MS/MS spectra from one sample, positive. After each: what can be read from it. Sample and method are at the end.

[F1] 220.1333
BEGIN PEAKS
(84.0807, 12) "C5H10N+ (C8H8O2 lost)",
(88.0761, 10) "C4H10NO+ (C9H8O lost)",
(96.0809, 7) "C6H10N+ (C7H8O2 lost)",
(98.0965, 6) "C6H12N+ (C7H6O2 lost)",
(132.1012, 7) "C6H14NO2+ (C7H4 lost)",
(134.0959, 7) "C9H12N+ (C4H6O2 lost)",
(137.0957, 15) "C9H13O+ (C4H5NO lost)",
(146.0959, 15) "C10H12N+ (C3H6O2 lost)",
(148.0753, 6) "C9H10NO+ (C4H8O lost)",
(160.1115, 7) "C11H14N+ (C2H4O2 lost)",
(161.1203, 7) "C11H15N+•",
(162.0912, 9) "C10H12NO+ (C3H6O lost)",
(174.0661, 6),
(174.0907, 11) "C11H12NO+ (C2H6O lost)",
(174.1283, 23) "C12H16N+ (CH2O2 lost)",
(176.0715, 5) "C10H10NO2+ (C3H8 lost)",
(176.1069, 8) "C11H14NO+ (C2H4O lost)",
(178.0847, 6),
(192.0999, 7),
(202.0611, 14),
(202.0854, 17),
(202.1225, 29) "C13H16NO+ (H2O lost)",
(220.1330, 999) "C13H18NO2+ (precursor)"
END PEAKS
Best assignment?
Ion formula C13H18NO2+; adduct and structure open. RT = 126 s.
Possible structures for C13H17NO2 [M+H]+ (probability): Dihydrosecurinine, O=C1CC2=CCC3CC2(O1)C1CCCCN31 0.11; other 0.89

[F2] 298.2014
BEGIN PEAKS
(80.0497, 75) "C5H6N+",
(83.0857, 148) "C6H11+",
(88.0394, 93) "C3H6NO2+",
(93.0696, 40) "C7H9+",
(95.0854, 128) "C7H11+",
(111.0810, 39) "C7H11O+ (C9H17NO3 lost)",
(113.0963, 47) "C7H13O+ (C9H15NO3 lost)",
(119.0857, 74) "C9H11+ (C7H17NO4 lost)",
(121.1013, 56) "C9H13+ (C7H15NO4 lost)",
(124.0762, 41) "C7H10NO+ (C9H18O3 lost)",
(126.0551, 456) "C6H8NO2+ (C10H20O2 lost)",
(137.0960, 158) "C9H13O+ (C7H15NO3 lost)",
(152.0704, 43) "C8H10NO2+ (C8H18O2 lost)",
(168.1021, 387) "C9H14NO2+ (C7H14O2 lost)",
(186.1125, 831) "C9H16NO3+ (C7H12O lost)",
(190.0861, 47),
(192.1023, 44),
(193.1590, 59) "C13H21O+ (C3H7NO3 lost)",
(194.0811, 57),
(206.0817, 75),
(234.0762, 60),
(234.1140, 55),
(240.1593, 71) "C13H22NO3+ (C3H6O lost)",
(252.0867, 94),
(252.1216, 98),
(253.1185, 42),
(262.0712, 60),
(262.1090, 58),
(262.1810, 38) "C16H24NO2+ (2 H2O lost)",
(264.1229, 74),
(280.0807, 132),
(280.1250, 121),
(280.1573, 75),
(280.1911, 479) "C16H26NO3+ (H2O lost)",
(281.1128, 82),
(298.2018, 999) "C16H28NO4+ (precursor)"
END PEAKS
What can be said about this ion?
Ion formula C16H28NO4+; adduct and structure open. RT = 126 s

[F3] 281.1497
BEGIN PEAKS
(105.0699, 7),
(110.0600, 9),
(119.0850, 7),
(121.0646, 7),
(122.0715, 8),
(123.0793, 9),
(124.0756, 12) "C7H10NO+ (C7H11NO3 lost)",
(136.0615, 20) "C4H10NO4+ (C10H11N lost)",
(136.0748, 9),
(147.0804, 9),
(150.0912, 8),
(161.0962, 9),
(162.0407, 17),
(165.1129, 11) "C7H17O4+ (C7H4N2 lost)",
(175.0752, 11) "C11H11O2+ (C3H10N2O2 lost)",
(176.1071, 7),
(178.0851, 8),
(190.0861, 10),
(192.1015, 9),
(193.0984, 8),
(203.1076, 7),
(207.1127, 17) "C11H15N2O2+ (C3H6O2 lost)",
(217.0988, 10),
(218.0812, 9),
(219.1132, 9),
(221.1279, 9),
(235.1093, 28),
(236.0907, 8),
(245.1288, 259) "C14H17N2O2+ (2 H2O lost)",
(246.0767, 8),
(263.0646, 9),
(263.1027, 56),
(263.1387, 203) "C14H19N2O3+ (H2O lost)",
(264.0872, 18),
(264.1209, 26),
(281.1497, 999) "C14H21N2O4+ (precursor)"
END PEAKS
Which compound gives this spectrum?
Ion formula C14H21N2O4+; adduct and structure open. RT = 131 s.
Possible structures for C14H20N2O4 [M+H]+ (probability): NCCCC(NC(Cc1ccccc1)C(=O)O)C(=O)O 0.16; 2,5-bis(propylamino)terephthalic acid, CCCNc1cc(C(=O)O)c(NCCC)cc1C(=O)O 0.09; other 0.75

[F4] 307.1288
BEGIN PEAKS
(84.0444, 14) "C4H6NO+",
(94.0654, 15) "C6H8N+",
(110.0597, 20) "C6H8NO+ (C9H11NO4 lost)",
(122.0604, 58) "C7H8NO+ (C8H11NO4 lost)",
(124.0755, 47) "C7H10NO+ (C8H9NO4 lost)",
(140.0705, 31) "C7H10NO2+ (C8H9NO3 lost)",
(145.0651, 16) "C10H9O+ (C5H10N2O4 lost)",
(147.0806, 17) "C10H11O+ (C5H8N2O4 lost)",
(157.1013, 27) "C12H13+ (C3H6N2O5 lost)",
(161.0961, 19) "C11H13O+ (C4H6N2O4 lost)",
(168.0657, 18) "C8H10NO3+ (C7H9NO2 lost)",
(173.0597, 20) "C11H9O2+ (C4H10N2O3 lost)",
(173.0959, 20) "C12H13O+ (C3H6N2O4 lost)",
(186.0763, 63) "C8H12NO4+ (C7H7NO lost)",
(187.0745, 14),
(187.1113, 14) "C13H15O+ (C2H4N2O4 lost)",
(201.1399, 21),
(215.1058, 24),
(218.0808, 14) "C12H12NO3+ (C3H7NO2 lost)",
(218.1181, 16) "C13H16NO2+ (C2H3NO3 lost)",
(219.1134, 21) "C12H15N2O2+ (C3H4O3 lost)",
(220.0977, 15) "C12H14NO3+ (C3H5NO2 lost)",
(244.0971, 18) "C14H14NO3+ (CH5NO2 lost)",
(245.1292, 93) "C14H17N2O2+ (CH2O3 lost)",
(246.1133, 16) "C14H16NO3+ (CH3NO2 lost)",
(247.1096, 16),
(261.1231, 70) "C14H17N2O3+ (CH2O2 lost)",
(262.1072, 21) "C14H16NO4+ (CH3NO lost)",
(263.1064, 19),
(263.1393, 106) "C14H19N2O3+ (CO2 lost)",
(271.1075, 21) "C15H15N2O3+ (2 H2O lost)",
(289.0818, 36),
(289.1184, 174) "C15H17N2O4+ (H2O lost)",
(289.1542, 40),
(290.1027, 28) "C15H16NO5+ (NH3 lost)",
(307.1295, 999) "C15H19N2O5+ (precursor)"
END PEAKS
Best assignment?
Ion formula C15H19N2O5+; adduct and structure open. RT = 127 s

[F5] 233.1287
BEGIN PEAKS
(79.0547, 6) "C6H7+ (C7H10N2O2 lost)",
(109.0655, 6) "C7H9O+ (C6H8N2O lost)",
(143.0856, 8) "C11H11+ (C2H6N2O2 lost)",
(145.1018, 7) "C11H13+ (C2H4N2O2 lost)",
(159.1169, 9) "C12H15+ (CH2N2O2 lost)",
(160.1118, 7) "C11H14N+ (C2H3NO2 lost)",
(172.0995, 13) "C11H12N2+•",
(173.0958, 12) "C12H13O+ (CH4N2O lost)",
(187.1236, 122) "C12H15N2+ (CH2O2 lost)",
(188.1073, 9) "C12H14NO+ (CH3NO lost)",
(188.1443, 7),
(189.0661, 8) "C10H9N2O2+ (C3H8 lost)",
(189.1386, 40) "C12H17N2+ (CO2 lost)",
(205.0990, 7),
(205.1344, 10) "C12H17N2O+ (CO lost)",
(215.0452, 33),
(215.0882, 20),
(215.1198, 32),
(216.1020, 11) "C13H14NO2+ (NH3 lost)",
(216.1391, 16),
(233.1291, 999) "C13H17N2O2+ (precursor)"
END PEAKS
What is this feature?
C13H17N2O2+; most likely C13H16N2O2 as [M+H]+. No structure assigned. RT = 120 s

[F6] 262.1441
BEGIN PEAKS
(84.0449, 7) "C4H6NO+ (C11H14O2 lost)",
(110.0598, 8) "C6H8NO+ (C9H12O2 lost)",
(111.0438, 5) "C6H7O2+ (C9H13NO lost)",
(116.0703, 6) "C5H10NO2+ (C10H10O lost)",
(126.0548, 8) "C6H8NO2+ (C9H12O lost)",
(127.0877, 5),
(142.0500, 28) "C6H8NO3+ (C9H12 lost)",
(152.8386, 6),
(153.0561, 6),
(156.1388, 9),
(164.1440, 6) "C11H18N+ (C4H2O3 lost)",
(188.0715, 7) "C11H10NO2+ (C4H10O lost)",
(198.1271, 6) "C14H16N+ (CH2O2 + H2O lost)",
(202.0858, 9) "C12H12NO2+ (C3H8O lost)",
(202.1230, 7) "C13H16NO+ (C2H4O2 lost)",
(216.1025, 18) "C13H14NO2+ (C2H6O lost)",
(216.1388, 12) "C14H18NO+ (CH2O2 lost)",
(218.1175, 11) "C13H16NO2+ (C2H4O lost)",
(228.1036, 5),
(234.0741, 7),
(244.0967, 9),
(244.1335, 40) "C15H18NO2+ (H2O lost)",
(256.1002, 5),
(262.1445, 999) "C15H20NO3+ (precursor)"
END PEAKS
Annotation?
Ion formula C15H20NO3+; adduct and structure open. RT = 122 s

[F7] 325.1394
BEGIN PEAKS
(111.0441, 37) "C6H7O2+",
(124.0755, 34) "C7H10NO+",
(131.0858, 41) "C10H11+ (C5H10N2O6 lost)",
(138.0546, 40) "C7H8NO2+ (C8H13NO4 lost)",
(147.0807, 44) "C10H11O+ (C5H10N2O5 lost)",
(159.0803, 37) "C11H11O+ (C4H10N2O5 lost)",
(161.0962, 35) "C11H13O+ (C4H8N2O5 lost)",
(164.1069, 37) "C10H14NO+ (C5H7NO5 lost)",
(173.0966, 38) "C12H13O+ (C3H8N2O5 lost)",
(175.0751, 47) "C11H11O2+ (C4H10N2O4 lost)",
(187.0750, 37) "C12H11O2+ (C3H10N2O4 lost)",
(189.0910, 57) "C12H13O2+ (C3H8N2O4 lost)",
(191.0699, 37) "C11H11O3+ (C4H10N2O3 lost)",
(201.0910, 50) "C13H13O2+ (C2H8N2O4 lost)",
(215.0698, 38) "C13H11O3+ (C2H10N2O3 lost)",
(218.0815, 64) "C12H12NO3+ (C3H9NO3 lost)",
(218.1174, 41) "C13H16NO2+ (C2H5NO4 lost)",
(220.0970, 44) "C12H14NO3+ (C3H7NO3 lost)",
(243.1017, 37),
(246.1120, 47) "C14H16NO3+ (CH5NO3 lost)",
(247.1077, 37) "C13H15N2O3+ (C2H6O3 lost)",
(261.1223, 65),
(262.1078, 85) "C14H16NO4+ (CH5NO2 lost)",
(263.1006, 35),
(265.1198, 39),
(279.0950, 67),
(279.1340, 133) "C14H19N2O4+ (CH2O2 lost)",
(280.1189, 75) "C14H18NO5+ (CH3NO lost)",
(289.0838, 36),
(289.1172, 94),
(290.1024, 59) "C15H16NO5+ (H2O + NH3 lost)",
(307.0919, 140),
(307.1287, 329) "C15H19N2O5+ (H2O lost)",
(307.1694, 42),
(308.1118, 134),
(325.1400, 999) "C15H21N2O6+ (precursor)"
END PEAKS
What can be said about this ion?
Ion formula C15H21N2O6+; adduct and structure open. RT = 126 s

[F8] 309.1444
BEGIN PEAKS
(110.0600, 22) "C6H8NO+ (C9H13NO4 lost)",
(124.0759, 25) "C7H10NO+ (C8H11NO4 lost)",
(124.1122, 122) "C8H14N+ (C7H7NO5 lost)",
(136.0758, 21) "C8H10NO+ (C7H11NO4 lost)",
(145.1015, 23) "C11H13+ (C4H8N2O5 lost)",
(161.0609, 17) "C10H9O2+ (C5H12N2O3 lost)",
(161.0962, 26) "C11H13O+ (C4H8N2O4 lost)",
(162.0921, 21) "C10H12NO+ (C5H9NO4 lost)",
(164.0709, 20) "C9H10NO2+ (C6H11NO3 lost)",
(168.0651, 19) "C8H10NO3+ (C7H11NO2 lost)",
(175.0755, 26) "C11H11O2+ (C4H10N2O3 lost)",
(175.1120, 24) "C12H15O+ (C3H6N2O4 lost)",
(184.1333, 41) "C10H18NO2+ (C5H3NO3 lost)",
(189.0907, 18) "C12H13O2+ (C3H8N2O3 lost)",
(202.0865, 26) "C12H12NO2+ (C3H9NO3 lost)",
(220.0979, 21) "C12H14NO3+ (C3H7NO2 lost)",
(245.0943, 27),
(245.1274, 24),
(246.0759, 28) "C13H12NO4+ (C2H9NO lost)",
(246.1125, 26) "C14H16NO3+ (CH5NO2 lost)",
(247.1072, 41) "C13H15N2O3+ (C2H6O2 lost)",
(247.1443, 20) "C14H19N2O2+ (CH2O3 lost)",
(249.0869, 28) "C12H13N2O4+ (C3H8O lost)",
(263.1056, 74),
(263.1393, 54) "C14H19N2O3+ (CH2O2 lost)",
(264.0878, 19) "C13H14NO5+ (C2H7N lost)",
(265.1194, 34) "C13H17N2O4+ (C2H4O lost)",
(273.0854, 43),
(273.1206, 36),
(274.0708, 20),
(291.0972, 135),
(291.1344, 246) "C15H19N2O4+ (H2O lost)",
(291.1682, 18),
(292.0822, 30),
(292.1193, 38),
(309.1456, 999) "C15H21N2O5+ (precursor)"
END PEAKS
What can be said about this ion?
Ion formula C15H21N2O5+; adduct and structure open. RT = 125 s

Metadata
Source given for the study: environmental samples
Mass spectrometer: Q Exactive
Extract: solid phase extraction (PPL), methanol
Material: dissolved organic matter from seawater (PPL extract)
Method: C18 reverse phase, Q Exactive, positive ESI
Project: Lab ETNP 2017 and 2018
Keywords: DOM, marine metabolomes
Repository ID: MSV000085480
